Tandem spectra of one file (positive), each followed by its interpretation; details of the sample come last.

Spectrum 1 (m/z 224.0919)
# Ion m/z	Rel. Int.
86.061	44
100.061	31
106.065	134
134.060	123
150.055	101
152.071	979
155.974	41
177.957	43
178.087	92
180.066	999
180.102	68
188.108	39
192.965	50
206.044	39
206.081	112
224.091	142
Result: The ion is C11H14NO4+. tR 79 s.
Fragment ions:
  224.091 C11H14NO4+ precursor
  206.081 C11H12NO3+
  180.102 C10H14NO2+
  180.066 C9H10NO3+
  178.087 C10H12NO2+
  152.071 C8H10NO2+
  150.055 C8H8NO2+
  134.060 C8H8NO+
  106.065 C7H8N+
  86.061 C4H8NO+

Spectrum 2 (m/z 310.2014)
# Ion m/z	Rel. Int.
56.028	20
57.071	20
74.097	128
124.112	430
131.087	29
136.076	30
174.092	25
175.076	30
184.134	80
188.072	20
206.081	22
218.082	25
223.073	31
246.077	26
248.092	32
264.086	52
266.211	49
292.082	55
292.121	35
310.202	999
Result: The ion is C17H28NO4+. tR 102 s.
Fragment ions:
  310.202 C17H28NO4+ precursor
  184.134 C10H18NO2+
  136.076 C8H10NO+
  124.112 C8H14N+
  74.097 C4H12N+
  57.071 C4H9+

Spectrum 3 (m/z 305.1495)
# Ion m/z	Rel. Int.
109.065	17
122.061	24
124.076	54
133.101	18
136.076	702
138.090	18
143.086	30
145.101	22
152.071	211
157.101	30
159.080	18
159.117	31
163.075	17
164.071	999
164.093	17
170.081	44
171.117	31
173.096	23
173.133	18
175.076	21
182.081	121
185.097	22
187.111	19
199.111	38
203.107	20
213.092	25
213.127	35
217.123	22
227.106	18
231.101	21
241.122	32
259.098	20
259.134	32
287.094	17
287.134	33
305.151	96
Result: The ion is C16H21N2O4+. Likely class: Pyridines and derivatives. tR 243 s.
Fragment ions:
  305.151 C16H21N2O4+ precursor
  182.081 C9H12NO3+
  170.081 C8H12NO3+
  164.071 C9H10NO2+
  152.071 C8H10NO2+
  136.076 C8H10NO+
  124.076 C7H10NO+

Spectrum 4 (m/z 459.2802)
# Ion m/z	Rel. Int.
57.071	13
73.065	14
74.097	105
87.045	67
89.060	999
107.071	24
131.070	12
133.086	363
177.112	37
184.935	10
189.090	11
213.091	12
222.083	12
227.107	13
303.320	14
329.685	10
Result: decaethylene glycol, OCCOCCOCCOCCOCCOCCOCCOCCOCCOCCO; C20H42O11, [M+H]+. No standard was run. tR 201 s.
Fragment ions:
  133.086 C6H13O3+
  89.060 C4H9O2+
  87.045 C4H7O2+
Possible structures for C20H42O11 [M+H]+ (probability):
  decaethylene glycol, OCCOCCOCCOCCOCCOCCOCCOCCOCCOCCO, p=90%
  other, p=10%

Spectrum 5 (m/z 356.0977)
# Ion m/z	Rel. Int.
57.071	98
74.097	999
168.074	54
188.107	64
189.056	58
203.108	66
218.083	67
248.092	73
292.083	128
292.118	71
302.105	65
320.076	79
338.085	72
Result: Ion formula probably C15H18NO9+. tR 113 s.
Fragment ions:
  320.076 C15H14NO7+
  292.083 C14H14NO6+
  248.092 C13H14NO4+
  218.083 C12H12NO3+
  203.108 C13H15O2+
  189.056 C11H9O3+
  188.107 C12H14NO+
  74.097 C4H12N+
  57.071 C4H9+

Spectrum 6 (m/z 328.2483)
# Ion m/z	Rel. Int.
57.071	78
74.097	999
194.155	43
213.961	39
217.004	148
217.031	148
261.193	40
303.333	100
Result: The ion is C18H34NO4+. tR 463 s.
Fragment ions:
  194.155 C12H20NO+
  74.097 C4H12N+
  57.071 C4H9+

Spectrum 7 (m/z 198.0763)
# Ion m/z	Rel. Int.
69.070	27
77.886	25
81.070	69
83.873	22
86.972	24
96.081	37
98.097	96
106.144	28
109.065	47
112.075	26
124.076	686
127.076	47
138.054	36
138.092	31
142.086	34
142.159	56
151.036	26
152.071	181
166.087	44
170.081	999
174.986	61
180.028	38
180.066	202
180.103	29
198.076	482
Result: The ion is C9H12NO4+. tR 99 s.
Fragment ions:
  198.076 C9H12NO4+ precursor
  180.066 C9H10NO3+
  170.081 C8H12NO3+
  152.071 C8H10NO2+
  127.076 C7H11O2+
  124.076 C7H10NO+
  109.065 C7H9O+
  98.097 C6H12N+
  81.070 C6H9+

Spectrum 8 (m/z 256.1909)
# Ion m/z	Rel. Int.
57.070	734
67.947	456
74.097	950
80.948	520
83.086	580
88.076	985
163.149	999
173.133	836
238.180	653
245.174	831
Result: The ion is C14H26NO3+. tR 442 s.
Fragment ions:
  238.180 C14H24NO2+
  173.133 C13H17+
  163.149 C12H19+
  88.076 C4H10NO+
  83.086 C6H11+
  74.097 C4H12N+
  57.070 C4H9+

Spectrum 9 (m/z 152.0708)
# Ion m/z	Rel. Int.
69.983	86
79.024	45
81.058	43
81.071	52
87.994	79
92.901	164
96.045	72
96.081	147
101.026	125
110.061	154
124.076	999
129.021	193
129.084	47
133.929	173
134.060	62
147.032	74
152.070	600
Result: The ion is C8H10NO2+. tR 111 s.
Fragment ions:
  152.070 C8H10NO2+ precursor
  134.060 C8H8NO+
  124.076 C7H10NO+
  110.061 C6H8NO+
  96.081 C6H10N+
  96.045 C5H6NO+
  81.071 C6H9+

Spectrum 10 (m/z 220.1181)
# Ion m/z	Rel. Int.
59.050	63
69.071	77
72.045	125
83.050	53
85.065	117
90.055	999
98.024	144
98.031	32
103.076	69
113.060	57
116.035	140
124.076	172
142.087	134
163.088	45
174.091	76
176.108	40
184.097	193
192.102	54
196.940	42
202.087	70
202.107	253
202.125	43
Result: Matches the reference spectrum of pantothenic acid. Formula C9H17NO5, ion [M+H]+, structure CC(C)(CO)C(O)C(=O)NCCC(=O)O. Class: Organooxygen compounds. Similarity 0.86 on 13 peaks. tR 85 s.
Fragment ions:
  202.107 C9H16NO4+
  184.097 C9H14NO3+
  142.087 C7H12NO2+
  124.076 C7H10NO+
  116.035 C4H6NO3+
  113.060 C6H9O2+
  103.076 C5H11O2+
  98.024 C4H4NO2+
  90.055 C3H8NO2+
  85.065 C5H9O+
  72.045 C3H6NO+
  69.071 C5H9+
  59.050 C3H7O+

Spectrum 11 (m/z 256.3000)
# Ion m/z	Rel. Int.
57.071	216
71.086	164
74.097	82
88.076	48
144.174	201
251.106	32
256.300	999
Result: The ion is C17H38N+. Likely class: Organonitrogen compounds. tR 447 s.
Fragment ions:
  256.300 C17H38N+ precursor
  144.174 C9H22N+
  74.097 C4H12N+
  71.086 C5H11+
  57.071 C4H9+

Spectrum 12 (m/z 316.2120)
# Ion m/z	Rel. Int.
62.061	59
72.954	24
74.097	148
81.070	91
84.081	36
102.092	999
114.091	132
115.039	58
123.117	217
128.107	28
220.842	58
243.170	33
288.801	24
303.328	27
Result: Ion C16H30NO5+, likely [M+H]+ of C16H29NO5; structure open. tR 124 s.
Fragment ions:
  123.117 C9H15+
  115.039 C5H7O3+
  114.091 C6H12NO+
  102.092 C5H12NO+
  81.070 C6H9+
  74.097 C4H12N+
  62.061 C2H8NO+
Possible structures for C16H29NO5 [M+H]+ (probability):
  COC(=O)CCC(=O)OCCN1C(C)(C)CC(O)CC1(C)C, p=11%
  CC1(C)CC(OC(=O)CCCC(=O)O)CC(C)(C)N1CCO (in silico), p=3%
  COC(=O)CCC(=O)OC1CC(C)(C)N(CCO)C(C)(C)C1 (in silico), p=3%
  other, p=83%

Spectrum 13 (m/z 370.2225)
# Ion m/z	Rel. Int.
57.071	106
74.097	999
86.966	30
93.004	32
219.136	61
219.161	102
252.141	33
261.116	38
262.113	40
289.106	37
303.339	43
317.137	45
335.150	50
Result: The ion is C19H32NO6+. This ion alone may not settle the call. tR 280 s.
Fragment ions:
  74.097 C4H12N+
  57.071 C4H9+

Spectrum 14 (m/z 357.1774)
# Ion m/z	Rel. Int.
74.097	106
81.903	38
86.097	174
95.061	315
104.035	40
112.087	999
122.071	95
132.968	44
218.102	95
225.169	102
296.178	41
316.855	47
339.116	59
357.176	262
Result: Ion C15H25N4O6+, likely [M+H]+ of C15H24N4O6; structure open. Likely class: Carboxylic acids and derivatives. tR 60 s.
Fragment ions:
  357.176 C15H25N4O6+ precursor
  218.102 C9H16NO5+
  122.071 C6H8N3+
  112.087 C5H10N3+
  95.061 C5H7N2+
  86.097 C5H12N+
  74.097 C4H12N+
Possible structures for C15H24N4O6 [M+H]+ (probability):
  CCC(C)C(NC(=O)C(O)C(O)C(=O)O)C(=O)NCCc1cnc[nH]1 (in silico), p=15%
  other, p=85%

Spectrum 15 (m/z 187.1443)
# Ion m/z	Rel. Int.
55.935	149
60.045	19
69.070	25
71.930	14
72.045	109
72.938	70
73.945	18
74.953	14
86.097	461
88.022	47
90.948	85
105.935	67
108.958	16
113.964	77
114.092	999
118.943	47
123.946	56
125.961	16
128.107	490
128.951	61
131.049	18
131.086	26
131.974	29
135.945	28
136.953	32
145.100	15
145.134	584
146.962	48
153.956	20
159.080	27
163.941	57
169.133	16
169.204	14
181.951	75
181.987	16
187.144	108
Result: Ion C9H19N2O2+, likely [M+H]+ of C9H18N2O2; structure open. Likely class: Carboxylic acids and derivatives. tR 102 s.
Fragment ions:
  187.144 C9H19N2O2+ precursor
  145.134 C7H17N2O+
  128.107 C7H14NO+
  114.092 C6H12NO+
  86.097 C5H12N+
  72.045 C3H6NO+
Possible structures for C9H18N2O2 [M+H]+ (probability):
  N-(4-acetamidobutyl)propanamide, CCC(=O)NCCCCNC(C)=O (in silico), p=7%
  N-(5-acetamidopentyl)acetamide, CC(=O)NCCCCCNC(C)=O, p=7%
  other, p=86%

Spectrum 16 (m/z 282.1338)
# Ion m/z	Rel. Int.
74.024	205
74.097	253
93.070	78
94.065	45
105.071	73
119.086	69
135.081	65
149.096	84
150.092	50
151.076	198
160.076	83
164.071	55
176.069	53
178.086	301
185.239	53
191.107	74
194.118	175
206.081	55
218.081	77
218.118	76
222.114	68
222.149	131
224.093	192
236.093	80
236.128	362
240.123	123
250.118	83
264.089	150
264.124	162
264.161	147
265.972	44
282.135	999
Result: Ion C14H20NO5+, likely [M+H]+ of C14H19NO5; structure open. Likely class: Carboxylic acids and derivatives. tR 87 s.
Fragment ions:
  282.135 C14H20NO5+ precursor
  264.124 C14H18NO4+
  236.128 C13H18NO3+
  236.093 C12H14NO4+
  224.093 C11H14NO4+
  222.114 C12H16NO3+
  218.118 C13H16NO2+
  218.081 C12H12NO3+
  206.081 C11H12NO3+
  194.118 C11H16NO2+
  191.107 C12H15O2+
  178.086 C10H12NO2+
  164.071 C9H10NO2+
  160.076 C10H10NO+
  151.076 C9H11O2+
  150.092 C9H12NO+
  149.096 C10H13O+
  135.081 C9H11O+
  119.086 C9H11+
  105.071 C8H9+
  94.065 C6H8N+
  93.070 C7H9+
  74.097 C4H12N+
  74.024 C2H4NO2+
Possible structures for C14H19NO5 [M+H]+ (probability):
  CC(=O)CC(C)NC(Cc1ccc(O)c(O)c1)C(=O)O, p=14%
  other, p=86%

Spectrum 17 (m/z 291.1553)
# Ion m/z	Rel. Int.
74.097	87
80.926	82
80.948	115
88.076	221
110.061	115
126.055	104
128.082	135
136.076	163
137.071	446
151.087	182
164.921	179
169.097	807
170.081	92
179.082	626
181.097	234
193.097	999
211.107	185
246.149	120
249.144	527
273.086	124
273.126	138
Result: Ion C12H23N2O6+, likely [M+H]+ of C12H22N2O6; structure open. tR 62 s.
Fragment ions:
  193.097 C10H13N2O2+
  181.097 C9H13N2O2+
  179.082 C9H11N2O2+
  170.081 C8H12NO3+
  169.097 C8H13N2O2+
  151.087 C8H11N2O+
  137.071 C7H9N2O+
  136.076 C8H10NO+
  126.055 C6H8NO2+
  110.061 C6H8NO+
  88.076 C4H10NO+
  74.097 C4H12N+

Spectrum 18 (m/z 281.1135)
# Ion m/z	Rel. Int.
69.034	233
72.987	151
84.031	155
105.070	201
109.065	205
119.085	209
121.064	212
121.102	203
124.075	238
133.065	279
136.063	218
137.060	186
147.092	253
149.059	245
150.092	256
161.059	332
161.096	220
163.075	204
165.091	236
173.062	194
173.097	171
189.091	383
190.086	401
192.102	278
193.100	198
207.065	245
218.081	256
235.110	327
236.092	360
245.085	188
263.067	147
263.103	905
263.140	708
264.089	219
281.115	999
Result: The ion is C13H17N2O5+. tR 105 s.
Fragment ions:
  281.115 C13H17N2O5+ precursor
  263.103 C13H15N2O4+
  236.092 C12H14NO4+
  218.081 C12H12NO3+
  207.065 C11H11O4+
  192.102 C11H14NO2+
  190.086 C11H12NO2+
  189.091 C12H13O2+
  173.097 C12H13O+
  165.091 C10H13O2+
  163.075 C10H11O2+
  161.096 C11H13O+
  150.092 C9H12NO+
  149.059 C9H9O2+
  147.092 C9H11N2+
  137.060 C8H9O2+
  136.063 C7H8N2O+•
  133.065 C9H9O+
  124.075 C7H10NO+
  121.102 C9H13+
  109.065 C7H9O+
  105.070 C8H9+
  69.034 C4H5O+
Possible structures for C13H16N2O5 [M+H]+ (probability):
  NC(=O)CC(NC(Cc1ccccc1)C(=O)O)C(=O)O, p=15%
  NC(=O)C12C(=O)NC(=O)C1(C(=O)O)C2C1CCCCC1, p=3%
  other, p=82%

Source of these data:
Source given for the study: environmental samples
Instrument: Q Exactive HF
Preparation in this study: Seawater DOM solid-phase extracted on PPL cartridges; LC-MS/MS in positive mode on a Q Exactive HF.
Run details: extract: PPL solid-phase extraction; material: seawater dissolved organic matter; method: LC-MS/MS positive mode, Q Exactive HF; setting: incubation experiment E2
Title: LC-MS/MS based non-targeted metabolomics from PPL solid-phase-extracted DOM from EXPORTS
